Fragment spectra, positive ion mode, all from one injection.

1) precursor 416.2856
(87.0442 8) (C4H7O2+), (89.0599 100) (C4H9O2+), (103.0391 21) (C4H7O3+), (133.0861 89) (C6H13O3+), (177.1124 26) (C8H17O4+), (239.1492 12) (C10H23O6+), (271.0968 8), (289.1073 13), (317.1023 15), (317.1388 11), (321.0972 8), (335.1129 22), (335.1496 9), (345.0966 9), (345.1339 13), (353.1230 17), (363.1072 25), (363.1449 17), (371.2281 46) (C16H35O9+), (381.1182 34), (381.1561 15), (399.1241 14)
Annotation: C18H42NO9+; most likely C18H38O9 as [M+NH4]+. No structure assigned. Class: Organooxygen compounds. tR 3.5 min.

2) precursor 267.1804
(75.0444 3), (81.0702 5) (C6H9+), (87.0442 6) (C4H7O2+), (89.0598 100) (C4H9O2+), (99.0805 16) (C6H11O+), (103.0755 5) (C5H11O2+), (124.0758 3), (133.0860 84) (C6H13O3+), (151.0967 12) (C6H15O4+), (161.0961 3), (180.1021 3), (190.0861 3), (191.1284 3), (204.1021 3), (207.1160 3), (221.1287 3), (222.1125 5), (235.1085 5), (249.1234 9), (249.1708 4), (250.1075 9), (267.1765 21)
Annotation: C12H27O6+; most likely C12H26O6 as [M+H]+. No structure assigned. tR 3.4 min.

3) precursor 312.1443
(80.0496 10) (C5H6N+), (89.0599 12) (C4H9O2+), (95.0857 11) (C7H11+), (101.0598 18) (C5H9O2+), (133.1012 10) (C10H13+), (152.0708 19) (C8H10NO2+), (161.0962 19) (C11H13O+), (175.1120 11) (C12H15O+), (193.1225 11) (C12H17O2+), (198.0761 20) (C9H12NO4+), (202.1226 16) (C13H16NO+), (203.1069 15) (C13H15O2+), (220.1333 15) (C13H18NO2+), (230.1177 11) (C14H16NO2+), (248.1284 34) (C14H18NO3+), (266.1390 76) (C14H20NO4+), (276.1236 13) (C15H18NO4+), (277.1087 9), (294.0979 21), (294.1340 29) (C15H20NO5+), (295.1259 21), (312.1452 100) (precursor)
Annotation: C15H22NO6+; most likely C15H21NO6 as [M+H]+. No structure assigned. tR 3.2 min.
Structure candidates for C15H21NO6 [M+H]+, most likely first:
Domoic acid, CC(=CC=CC(C)C(=O)O)C1CNC(C(=O)O)C1CC(=O)O (11%)
not listed (89%)

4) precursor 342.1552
(80.0497 7), (87.0442 13) (C4H7O2+), (89.0598 13) (C4H9O2+), (98.0602 5), (99.0442 6) (C5H7O2+), (103.0391 31) (C4H7O3+), (103.0754 7) (C5H11O2+), (113.0598 66) (C6H9O2+), (117.0547 100) (C5H9O3+), (129.0547 4) (C6H9O3+), (131.0704 6) (C6H11O3+), (133.0860 5) (C6H13O3+), (161.0811 7) (C7H13O4+), (250.1306 4), (261.1128 7) (C15H17O4+), (274.1075 4) (C15H16NO4+), (279.1233 5) (C15H19O5+), (282.1340 7) (C14H20NO5+), (289.1078 8) (C16H17O5+), (307.1186 13) (C16H19O6+), (325.1248 12), (342.1589 4) (precursor)
Annotation: The ion is C16H24NO7+. tR 3.7 min.

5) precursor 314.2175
(87.0443 2), (89.0598 67) (C4H9O2+), (93.0700 2), (103.0754 100) (C5H11O2+), (133.0860 46) (C6H13O3+), (147.1017 29) (C7H15O3+), (148.0605 2), (177.1124 11), (209.1382 3), (233.1175 3), (236.0918 2), (250.1084 2), (251.0910 2), (253.1649 3), (261.1124 4), (279.0870 4), (279.1231 7), (282.0977 2), (296.1135 5), (297.0977 3), (297.1348 6), (297.1910 46) (C13H29O7+)
Annotation: C13H32NO7+; most likely C13H28O7 as [M+NH4]+. No structure assigned. tR 3.4 min.
Structure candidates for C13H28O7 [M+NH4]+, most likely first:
hexaethylene glycol monomethyl ether, COCCOCCOCCOCCOCCOCCO (46%)
not listed (54%)

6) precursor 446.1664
(87.0442 32) (C4H7O2+), (89.0598 68) (C4H9O2+), (103.0391 100) (C4H7O3+), (131.0705 13) (C6H11O3+), (133.0860 51) (C6H13O3+), (177.1125 11) (C8H17O4+), (259.0968 12), (287.0916 11) (C16H15O5+), (305.1022 12) (C16H17O6+), (329.1018 12) (C18H17O6+), (333.0968 12) (C17H17O7+), (347.1122 23) (C18H19O7+), (347.1494 12), (351.1077 13) (C17H19O8+), (365.1234 28) (C18H21O8+), (375.1064 16), (375.1448 14), (383.1339 16) (C18H23O9+), (393.1175 28) (C19H21O9+), (393.1562 17), (411.1241 33), (429.2297 11)
Annotation: C19H28NO11+; most likely C19H24O11 as [M+NH4]+. No structure assigned. tR 3.6 min.

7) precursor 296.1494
(105.0700 5) (C8H9+), (132.0809 5) (C9H10N+), (133.0648 3) (C9H9O+), (149.0963 16) (C10H13O+), (160.0759 4) (C10H10NO+), (162.1028 5), (165.0912 18) (C10H13O2+), (178.0863 4) (C10H12NO2+), (190.1226 3) (C12H16NO+), (191.1067 11) (C12H15O2+), (192.1019 11) (C11H14NO2+), (208.1334 11) (C12H18NO2+), (223.1330 4) (C13H19O3+), (232.1333 3) (C14H18NO2+), (238.1076 11) (C12H16NO4+), (250.1439 30) (C14H20NO3+), (251.1475 3), (254.1389 3) (C13H20NO4+), (278.1023 4), (278.1393 3) (C15H20NO4+), (279.1330 3), (296.1503 100) (precursor)
Annotation: C15H22NO5+; most likely C15H21NO5 as [M+H]+. No structure assigned. tR 3.2 min.

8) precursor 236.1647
(95.0856 1) (C7H11+), (96.0809 1) (C6H10N+), (105.0700 1) (C8H9+), (113.0598 1) (C6H9O2+), (114.0916 3) (C6H12NO+), (119.0857 2) (C9H11+), (140.1077 1) (C8H14NO+), (147.0687 1), (152.1070 1) (C9H14NO+), (162.0911 1) (C10H12NO+), (176.0707 1), (176.1070 3) (C11H14NO+), (176.1434 1) (C12H18N+), (190.0853 1), (190.1226 3) (C12H16NO+), (190.1588 1) (C13H20N+), (204.0639 1), (204.1022 21), (218.0823 2), (218.1206 3), (218.1542 21) (C14H20NO+), (236.1648 100) (precursor)
Annotation: The ion is C14H22NO2+. tR 3.7 min.

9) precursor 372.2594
(89.0599 100) (C4H9O2+), (103.0391 17) (C4H7O3+), (133.0860 95) (C6H13O3+), (177.1124 22) (C8H17O4+), (195.1230 9) (C8H19O5+), (231.1014 7), (239.1493 8) (C10H23O6+), (245.0812 8), (245.1177 9), (273.1122 15), (291.0867 11), (291.1228 17), (301.1071 9), (309.0971 13), (309.1340 8), (319.0812 13), (319.1178 25), (327.2017 71) (C14H31O8+), (337.0920 21), (337.1288 33), (355.1023 13), (355.1403 18)
Annotation: C16H38NO8+; most likely C16H34O8 as [M+NH4]+. No structure assigned. Class: Organooxygen compounds. tR 3.2 min.
Structure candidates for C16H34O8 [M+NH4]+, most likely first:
CCOCCOCCOCCOCCOCCOCCOCCO (20%)
not listed (80%)

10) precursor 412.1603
(227.1077 15) (C15H15O2+), (239.1075 14) (C16H15O2+), (241.1232 15) (C16H17O2+), (257.1176 15) (C16H17O3+), (271.0974 16) (C16H15O4+), (285.1123 26) (C17H17O4+), (287.1283 15) (C17H19O4+), (303.1235 17) (C17H19O5+), (313.1075 32) (C18H17O5+), (313.1439 23), (331.1185 48) (C18H19O6+), (331.1551 15), (341.1020 19) (C19H17O6+), (341.1396 16), (349.1305 36), (359.1128 45) (C19H19O7+), (359.1501 28), (376.1414 16), (377.1246 100) (C19H21O8+), (377.1624 25), (394.1500 23) (C19H24NO8+), (395.1331 77) (C19H23O9+)
Annotation: The ion is C19H26NO9+. tR 3.4 min.

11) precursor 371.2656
(89.0598 100), (100.0757 6) (C5H10NO+), (100.1121 13) (C6H14N+), (111.0441 9) (C6H7O2+), (128.0707 17) (C6H10NO2+), (133.0860 56), (140.0706 5) (C7H10NO2+), (177.1123 10), (182.1540 22) (C11H20NO+), (209.1650 11) (C12H21N2O+), (210.1490 100) (C12H20NO2+), (227.1756 26) (C12H23N2O2+), (228.1598 6) (C12H22NO3+), (244.2022 19) (C12H26N3O2+), (336.1113 8), (336.1487 4), (336.2284 8) (C18H30N3O3+), (337.2123 33), (353.1304 5), (354.1209 9), (354.2389 39) (C18H32N3O4+), (371.2665 24) (precursor)
Annotation: C18H35N4O4+; most likely C18H34N4O4 as [M+H]+. No structure assigned. tR 3.3 min.
Structure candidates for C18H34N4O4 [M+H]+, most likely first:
N'-[6-[(6-amino-6-oxohexanoyl)amino]hexyl]hexanediamide, NC(=O)CCCCC(=O)NCCCCCCNC(=O)CCCCC(N)=O (49%)
not listed (51%)

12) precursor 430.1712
(89.0599 37) (C4H9O2+), (103.0391 70) (C4H7O3+), (113.0599 23) (C6H9O2+), (133.0860 25) (C6H13O3+), (187.0967 100) (C9H15O4+), (271.0966 19) (C16H15O4+), (283.1753 27), (285.1124 22) (C17H17O4+), (289.1071 18) (C16H17O5+), (303.1230 23) (C17H19O5+), (317.1023 17) (C17H17O6+), (331.1188 32) (C18H19O6+), (335.1132 16) (C17H19O7+), (349.0916 21) (C17H17O8+), (349.1290 48) (C18H21O7+), (359.1125 31) (C19H19O7+), (367.1400 23) (C18H23O8+), (377.1235 62) (C19H21O8+), (377.1617 16), (395.0948 18), (395.1345 69) (C19H23O9+), (413.1485 29)
Annotation: C19H28NO10+; most likely C19H24O10 as [M+NH4]+. No structure assigned. tR 3.4 min.

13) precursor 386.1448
(89.0598 20) (C4H9O2+), (201.0912 20) (C13H13O2+), (215.1068 25) (C14H15O2+), (217.0860 19) (C13H13O3+), (231.1015 22) (C14H15O3+), (245.1175 22) (C15H17O3+), (259.0967 30) (C15H15O4+), (273.1126 23) (C16H17O4+), (277.1074 25) (C15H17O5+), (287.0918 31) (C16H15O5+), (287.1281 51), (305.1022 51) (C16H17O6+), (305.1388 48), (315.1230 33), (323.1129 46) (C16H19O7+), (323.1495 23), (333.0968 48) (C17H17O7+), (333.1338 71), (351.1076 100) (C17H19O8+), (351.1451 88), (369.1186 54) (C17H21O9+), (369.1566 37)
Annotation: C17H24NO9+; most likely C17H20O9 as [M+NH4]+. No structure assigned. tR 3.6 min.

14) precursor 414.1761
(227.1070 21) (C15H15O2+), (255.1020 20) (C16H15O3+), (269.1172 21) (C17H17O3+), (273.1123 23) (C16H17O4+), (287.1280 33) (C17H19O4+), (301.1074 24) (C17H17O5+), (305.1022 22) (C16H17O6+), (315.1229 53) (C18H19O5+), (319.1181 22) (C17H19O6+), (333.0969 33) (C17H17O7+), (333.1337 58) (C18H21O6+), (343.1179 34) (C19H19O6+), (351.1075 29) (C17H19O8+), (351.1450 29) (C18H23O7+), (361.0910 29), (361.1286 80) (C19H21O7+), (361.1659 22), (379.1014 53), (379.1398 100) (C19H23O8+), (397.1122 24), (397.1508 53) (C19H25O9+), (414.1755 22) (precursor)
Annotation: C19H28NO9+; most likely C19H24O9 as [M+NH4]+. No structure assigned. tR 3.6 min.

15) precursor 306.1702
(96.0809 15) (C6H10N+), (119.0856 2) (C9H11+), (143.0857 2) (C11H11+), (173.0599 2) (C11H9O2+), (177.0910 2) (C11H13O2+), (191.0699 2) (C11H11O3+), (193.0865 1) (C11H13O3+), (205.0861 4) (C12H13O3+), (214.0863 3), (221.0815 1) (C12H13O4+), (228.1044 1), (228.1386 9) (C15H18NO+), (253.1073 2), (256.1335 13) (C16H18NO2+), (260.1653 5) (C16H22NO2+), (262.2172 2), (271.1177 2), (273.1357 1), (274.1443 23) (C16H20NO3+), (288.1258 2), (288.1599 18) (C17H22NO3+), (306.1706 100) (precursor)
Annotation: C17H24NO4+; most likely C17H23NO4 as [M+H]+. No structure assigned. tR 3.5 min.

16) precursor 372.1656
(89.0599 100) (C4H9O2+), (103.0390 42) (C4H7O3+), (133.0860 86) (C6H13O3+), (177.1127 18) (C8H17O4+), (195.1229 25) (C8H19O5+), (231.1016 20) (C14H15O3+), (245.0812 17) (C14H13O4+), (245.1175 21) (C15H17O3+), (273.1122 39) (C16H17O4+), (291.0867 30) (C15H15O6+), (291.1229 45) (C16H19O5+), (301.1073 26) (C17H17O5+), (309.0972 32) (C15H17O7+), (309.1338 24) (C16H21O6+), (319.0811 26), (319.1178 63) (C17H19O6+), (319.1545 16), (327.2017 55), (337.0920 45), (337.1290 78) (C17H21O7+), (355.1023 26), (355.1402 46)
Annotation: C17H26NO8+; most likely C17H22O8 as [M+NH4]+. No structure assigned. tR 3.2 min.

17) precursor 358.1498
(89.0599 24) (C4H9O2+), (133.0859 17) (C6H13O3+), (189.0911 15) (C12H13O2+), (203.1067 15) (C13H15O2+), (217.0861 19) (C13H13O3+), (231.1019 24) (C14H15O3+), (233.1173 16) (C14H17O3+), (235.0967 16) (C13H15O4+), (249.1122 23) (C14H17O4+), (259.0967 28) (C15H15O4+), (259.1331 17), (263.0918 19) (C14H15O5+), (277.1074 52) (C15H17O5+), (277.1432 20), (287.1279 15), (295.1178 44) (C15H19O6+), (305.1021 47) (C16H17O6+), (305.1386 33), (323.1129 100) (C16H19O7+), (323.1492 35), (341.1238 58) (C16H21O8+), (341.1601 14)
Annotation: The ion is C16H24NO8+. tR 3.7 min.

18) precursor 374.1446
(95.0160 47), (145.0681 88), (147.0472 35), (189.0930 40), (233.0812 24) (C13H13O4+), (233.1179 30) (C14H17O3+), (247.0967 33) (C14H15O4+), (265.1073 25) (C14H17O5+), (275.0917 33) (C15H15O5+), (275.1279 43), (279.0868 27) (C14H15O6+), (279.1228 24) (C15H19O5+), (293.1022 65) (C15H17O6+), (293.1385 43), (303.1230 34), (311.1126 64) (C15H19O7+), (321.0970 56) (C16H17O7+), (321.1335 67), (321.1723 28), (339.1075 100) (C16H19O8+), (339.1442 63), (357.1180 40) (C16H21O9+)
Annotation: C16H24NO9+; most likely C16H20O9 as [M+NH4]+. No structure assigned. tR 3.7 min.

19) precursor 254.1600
(89.0598 3), (103.0390 1), (117.0547 100) (C5H9O3+), (131.0703 7) (C6H11O3+), (135.0652 1), (155.0703 1), (161.0809 14) (C7H13O4+), (179.0916 2), (237.1336 13) (C10H21O6+)
Annotation: The ion is C10H24NO6+. Class: Carboxylic acids and derivatives. tR 3.5 min.

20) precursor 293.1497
(75.0266 4), (124.0759 3) (C7H10NO+), (134.0800 4), (136.0759 2) (C8H10NO+), (162.0914 6) (C10H12NO+), (163.0900 8), (202.1239 3), (204.1388 3) (C13H18NO+), (205.0985 4), (217.1338 6) (C13H17N2O+), (230.1185 4) (C14H16NO2+), (233.1290 20) (C13H17N2O2+), (234.1127 8) (C13H16NO3+), (247.1441 8) (C14H19N2O2+), (248.1284 8) (C14H18NO3+), (249.1604 4) (C14H21N2O2+), (258.1117 3), (261.1235 18) (C14H17N2O3+), (275.1032 6), (275.1393 31) (C15H19N2O3+), (276.1233 7) (C15H18NO4+), (293.1502 100) (precursor)
Annotation: The ion is C15H21N2O4+. tR 3.4 min.

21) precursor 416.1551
(89.0599 42) (C4H9O2+), (133.0861 37) (C6H13O3+), (239.1491 65), (243.1022 19) (C15H15O3+), (247.0964 19) (C14H15O4+), (257.0812 17) (C15H13O4+), (271.0968 23) (C16H15O4+), (275.0916 22) (C15H15O5+), (289.1073 33) (C16H17O5+), (299.0917 18) (C17H15O5+), (317.1022 44) (C17H17O6+), (317.1386 24), (321.0978 18) (C16H17O7+), (335.1126 60) (C17H19O7+), (345.0964 31) (C18H17O7+), (345.1339 25), (353.1237 37) (C17H21O8+), (363.1074 69) (C18H19O8+), (363.1451 39), (381.1182 100) (C18H21O9+), (381.1558 28), (399.1263 42)
Annotation: C18H26NO10+; most likely C18H22O10 as [M+NH4]+. No structure assigned. tR 3.1 min.

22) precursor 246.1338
(86.0602 13), (91.0542 4) (C7H7+), (105.0700 69) (C8H9+), (109.0650 5) (C7H9O+), (111.0442 4) (C6H7O2+), (123.0805 17) (C8H11O+), (133.0649 42) (C9H9O+), (135.0805 12) (C9H11O+), (151.0755 100) (C9H11O2+), (161.0599 33) (C10H9O2+), (165.0912 67) (C10H13O2+), (169.0861 26) (C9H13O3+), (179.0705 43) (C10H11O3+), (183.1023 10) (C10H15O3+), (193.0861 44) (C11H13O3+), (196.0970 4), (197.0810 92) (C10H13O4+), (200.1062 4), (211.0967 75) (C11H15O4+), (215.0917 30) (C10H15O5+), (228.1020 22), (229.1075 69) (C11H17O5+)
Annotation: The ion is C11H20NO5+. tR 3.6 min.

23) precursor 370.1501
(215.1071 20) (C14H15O2+), (227.1078 17) (C15H15O2+), (229.0867 19) (C14H13O3+), (229.1227 17) (C15H17O2+), (243.1033 20), (245.1174 17) (C15H17O3+), (261.1126 28) (C15H17O4+), (271.0970 27) (C16H15O4+), (271.1331 27), (289.1076 56) (C16H17O5+), (289.1437 33), (299.1282 19), (307.1188 46) (C16H19O6+), (317.1024 51) (C17H17O6+), (317.1389 51), (334.1297 19) (C17H20NO6+), (335.1135 100) (C17H19O7+), (335.1501 55), (352.1403 29) (C17H22NO7+), (353.1255 85), (353.1613 41), (370.1503 36) (precursor)
Annotation: The ion is C17H24NO8+. tR 3.5 min.

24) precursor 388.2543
(87.0442 4), (89.0598 100) (C4H9O2+ (*CCOCCO)), (131.0704 2), (133.0860 69) (C6H13O3+ (*CCOCCOCCO)), (177.1123 18) (C8H17O4+ (*CCOCCOCCOCCO)), (221.1385 3), (239.1490 1), (283.1754 3), (289.1071 2), (307.1177 2), (317.1021 1), (325.1285 1), (327.2015 3), (335.1125 3), (353.0860 1), (353.1234 3), (371.1328 1), (371.2279 24) (C16H35O9+)
Annotation: C16H34O9, seen as [M+NH4]+; assigned to Octaethylene glycol, OCCOCCOCCOCCOCCOCCOCCOCCO. Class: Organooxygen compounds. tR 3.2 min.
Structure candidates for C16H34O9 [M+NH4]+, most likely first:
Octaethylene glycol, OCCOCCOCCOCCOCCOCCOCCOCCO (91%)
not listed (9%)

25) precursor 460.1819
(87.0442 13) (C4H7O2+), (89.0599 100) (C4H9O2+), (103.0391 42) (C4H7O3+), (133.0860 85) (C6H13O3+), (177.1123 25) (C8H17O4+), (273.1122 10), (283.1756 14), (301.1073 11) (C17H17O5+), (315.1229 12) (C18H19O5+), (319.1181 12) (C17H19O6+), (333.1339 10) (C18H21O6+), (343.1176 11) (C19H19O6+), (347.1125 10) (C18H19O7+), (361.1281 22) (C19H21O7+), (365.1235 11) (C18H21O8+), (379.1009 10), (379.1393 24) (C19H23O8+), (389.1227 17) (C20H21O8+), (397.1568 10), (407.1346 31) (C20H23O9+), (415.2543 33), (425.1479 28)
Annotation: C20H30NO11+; most likely C20H26O11 as [M+NH4]+. No structure assigned. tR 3.7 min.
Structure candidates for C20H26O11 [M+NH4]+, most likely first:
Yadanziolide B, CC1=CC(=O)C(O)C2(C)C1C(O)C1OC(=O)C(O)C3(O)C4(CO)OCC13C2C(O)C4O (9%)
Pasakbumin D, CC1=CC(=O)C(O)C2(C)C1CC1OC(=O)C(O)C3(O)C(O)(CO)C(O)C4(O)OCC13C42 (5%)
not listed (86%)

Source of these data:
Source given for the study: Ocean Environmental Samples
Mass spectrometer: Q Exactive
Study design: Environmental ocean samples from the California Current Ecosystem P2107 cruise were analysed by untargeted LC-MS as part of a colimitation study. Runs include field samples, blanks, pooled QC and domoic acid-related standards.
This injection: method: Q Exactive
Title: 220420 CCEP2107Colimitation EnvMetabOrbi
